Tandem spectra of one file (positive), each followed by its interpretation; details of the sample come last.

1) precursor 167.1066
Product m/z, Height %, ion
67.055, 14.11, C5H7+
79.055, 42.87, C6H7+
93.071, 49.68, C7H9+
107.050, 29.66, C7H7O+
107.086, 100.00, C8H11+
109.065, 22.94, C7H9O+
121.065, 41.33, C8H9O+
121.085, 13.99, 
121.102, 64.55, C9H13+
131.086, 13.82, C10H11+
149.045, 39.97, 
149.060, 27.05, 
149.096, 48.90, C10H13O+
167.107, 51.76, C10H15O2+ precursor
Which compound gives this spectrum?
The ion is C10H15O2+. May be an in-source fragment. (p = 1.00). Retention 616 s.

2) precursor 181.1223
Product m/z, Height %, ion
79.055, 4.85, C6H7+
83.050, 6.67, C5H7O+
93.071, 12.23, C7H9+
107.086, 11.53, C8H11+
121.066, 4.27, C8H9O+
121.102, 100.00, C9H13+
123.081, 11.18, C8H11O+
125.060, 22.64, C7H9O2+
135.081, 6.44, C9H11O+
135.117, 13.81, C10H15+
145.101, 7.24, C11H13+
163.112, 29.15, C11H15O+
165.103, 4.38, 
181.123, 20.36, C11H17O2+ precursor
Identity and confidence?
The ion is C11H17O2+. (p = 1.00). Retention 612 s.

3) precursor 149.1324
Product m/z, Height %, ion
69.071, 37.35, C5H9+
73.066, 13.64, 
79.055, 21.31, C6H7+
81.071, 15.09, C6H9+
91.055, 19.52, C7H7+
93.071, 78.37, C7H9+
103.055, 13.57, 
105.070, 31.13, C8H9+
107.086, 100.00, C8H11+
121.065, 17.75, 
121.102, 89.84, C9H13+
131.049, 21.06, 
131.086, 10.90, 
149.133, 59.33, C11H17+ precursor
Identity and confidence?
The ion is C11H17+. (p = 1.00). Retention 616 s.

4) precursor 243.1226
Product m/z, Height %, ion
119.086, 38.65, C9H11+
121.102, 100.00, C9H13+
123.081, 13.21, C8H11O+
133.102, 12.57, C10H13+
137.096, 18.44, C9H13O+
147.081, 14.88, C10H11O+
161.096, 49.49, C11H13O+
165.091, 48.24, C10H13O2+
179.107, 43.95, C11H15O2+
183.102, 57.67, C10H15O3+
187.123, 25.56, 
189.091, 20.26, C12H13O2+
207.102, 12.43, C12H15O3+
215.118, 14.07, 
Which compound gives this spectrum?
C12H19O5+; most likely C12H18O5 as [M+H]+. No structure assigned. (p = 0.79). Retention 617 s.

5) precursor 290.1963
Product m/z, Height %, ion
62.061, 18.74, C2H8NO+
86.097, 6.96, C5H12N+
109.065, 9.78, C7H9O+
127.076, 7.95, C7H11O2+
135.081, 8.99, C9H11O+
169.086, 25.34, 
179.107, 6.80, C11H15O2+
187.132, 9.78, 
227.128, 8.61, C12H19O4+
236.166, 15.36, C14H22NO2+
244.153, 15.31, 
254.176, 100.00, C14H24NO3+
272.186, 32.10, C14H26NO4+
273.186, 7.43, 
Which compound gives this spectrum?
C14H28NO5+ fits the precursor and fragments; [M+H]+ of C14H27NO5. Structure not assigned. Retention 614 s.

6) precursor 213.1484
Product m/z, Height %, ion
67.055, 11.13, C5H7+
81.071, 17.41, C6H9+
93.071, 25.17, C7H9+
95.086, 11.87, C7H11+
97.065, 11.31, C6H9O+
107.086, 25.42, C8H11+
121.102, 25.42, C9H13+
133.102, 20.20, C10H13+
135.117, 100.00, C10H15+
149.097, 32.96, C10H13O+
149.133, 15.59, C11H17+
177.092, 15.84, 
177.128, 11.71, C12H17O+
195.102, 17.40, 
Which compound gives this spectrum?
The ion is C12H21O3+. (p = 1.00). Retention 614 s.

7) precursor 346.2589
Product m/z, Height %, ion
60.045, 100.00, C2H6NO+
86.097, 7.90, C5H12N+
95.086, 9.48, C7H11+
99.081, 10.10, C6H11O+
130.123, 68.16, C7H16NO+
142.123, 18.33, C8H16NO+
155.107, 7.37, C9H15O2+
160.133, 10.67, C8H18NO2+
173.118, 8.72, C9H17O3+
196.134, 14.48, 
211.133, 11.71, 
293.212, 9.17, C18H29O3+
310.238, 7.38, C18H32NO3+
328.249, 11.52, C18H34NO4+
Which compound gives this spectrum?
Formula C18H35NO5 ([M+H]+), rings plus double bonds: 2. No structure assigned. Retention 613 s.

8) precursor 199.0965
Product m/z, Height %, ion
93.070, 32.13, C7H9+
95.050, 20.21, C6H7O+
107.086, 19.46, C8H11+
121.102, 55.81, C9H13+
123.044, 21.77, C7H7O2+
135.081, 24.16, C9H11O+
135.117, 29.86, 
140.047, 100.00, C7H8O3+•
145.101, 24.58, 
153.091, 23.24, C9H13O2+
153.128, 41.80, 
155.071, 38.43, C8H11O3+
163.112, 45.87, 
181.123, 79.79, 
What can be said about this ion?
The ion is C10H15O4+. May be an in-source fragment. (p = 0.99). Retention 613 s.

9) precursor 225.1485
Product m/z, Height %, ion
107.086, 100.00, C8H11+
119.086, 42.24, C9H11+
121.102, 51.95, C9H13+
123.081, 46.09, C8H11O+
137.096, 82.18, C9H13O+
145.101, 41.55, C11H13+
147.081, 33.59, C10H11O+
151.112, 68.16, C10H15O+
161.096, 79.79, C11H13O+
163.112, 59.81, C11H15O+
179.107, 34.47, C11H15O2+
189.092, 58.06, 
207.102, 31.98, 
207.138, 37.23, C13H19O2+
Annotation?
C13H21O3+; most likely C13H20O3 as [M+H]+. No structure assigned. (p = 0.75). Retention 615 s.

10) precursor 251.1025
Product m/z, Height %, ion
60.045, 10.13, C2H6NO+
70.030, 16.20, C3H4NO+
88.040, 57.81, C3H6NO2+
94.066, 55.86, C6H8N+ from *c1ccccc1N
120.045, 12.79, C7H6NO+ from *C(=O)c1ccccc1N
130.050, 26.34, C5H8NO3+ from *CC(NC(C)=O)C(=O)O
136.076, 5.04, C8H10NO+ from *CC(=O)c1ccccc1N
146.060, 100.00, C9H8NO+
150.055, 11.79, C8H8NO2+
158.045, 25.73, C6H8NO4+ from *C(=O)CC(NC(C)=O)C(=O)O
163.087, 6.35, C9H11N2O+
174.055, 65.14, C10H8NO2+
192.066, 34.84, C10H10NO3+ from *C(CC(=O)c1ccccc1N)C(=O)O
209.093, 4.96, C10H13N2O3+
Identity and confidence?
Level 2: C12H14N2O4 | [M+H]+ | CC(=O)NC(CC(=O)c1ccccc1N)C(=O)O. Retention 615 s.

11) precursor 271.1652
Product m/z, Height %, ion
70.066, 24.22, C4H8N+
72.082, 14.40, C4H10N+
81.071, 9.78, C6H9+
112.076, 27.91, C6H10NO+
116.071, 100.00, C5H10NO2+
128.107, 20.75, C7H14NO+
133.102, 9.24, C10H13+
140.071, 17.14, C7H10NO2+
189.128, 10.20, 
211.133, 12.45, C12H19O3+
217.122, 9.39, 
225.139, 11.19, 
235.147, 25.42, 
253.156, 18.93, C13H21N2O3+
Which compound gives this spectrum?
C13H23N2O4+; most likely C13H22N2O4 as [M+H]+. No structure assigned. (p = 0.93). Retention 615 s.

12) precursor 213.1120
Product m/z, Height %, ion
81.071, 17.49, C6H9+
93.071, 19.70, C7H9+
107.086, 22.19, C8H11+
121.102, 23.91, C9H13+
133.102, 23.18, C10H13+
134.105, 17.87, 
135.117, 100.00, C10H15+
149.097, 31.42, C10H13O+
149.133, 19.49, 
177.092, 17.35, C11H13O2+
177.128, 15.54, 
177.164, 12.51, 
195.102, 22.41, C11H15O3+
195.140, 15.93, 
Which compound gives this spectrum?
C11H17O4+; most likely C11H16O4 as [M+H]+. No structure assigned. (p = 0.76). Retention 614 s.

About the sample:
Sample origin: Mus musculus
Mass spectrometer: Q-Exactive
Study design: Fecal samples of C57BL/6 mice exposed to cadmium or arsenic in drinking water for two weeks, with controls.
Time: 2 weeks exposure
Medium: drinking water
Material: feces
Strain: C57BL/6
Method: nanoLC Q-Exactive positive DDA
Study: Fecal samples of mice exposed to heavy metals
